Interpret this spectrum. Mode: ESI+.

dict(Spectrum="S1", Precursor=307.2259, Charge="1+", MZ=np.array([91.0542,151.1118,129.0698,307.2256,117.0699,95.0855,275.2007,143.0854,95.0491,81.0700]), height=np.array([100,82,64,60,57,42,41,34,34,31]), assignment=["C7H7+","C10H15O+","C10H9+","precursor","C9H9+","C7H11+","C18H27O2+ loss of CH4O","C11H11+","C6H7O+","C6H9+"])
Result: Ion formula C19H31O3+; adduct and structure open. (p = 0.99). Retention time: 12.9 min.

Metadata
Species: Solanum lycopersicum
Acquired on: Q Exactive
Study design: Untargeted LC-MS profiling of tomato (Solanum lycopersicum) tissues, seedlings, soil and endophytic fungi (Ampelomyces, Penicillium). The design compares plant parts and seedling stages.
This injection: material: Seed; extract: methanol-water (1:1); method: Scherzo column, positive ESI, Q Exactive
Dataset: Tomato Endophyte Positive Mode
Tags: Tomato, Endophyte
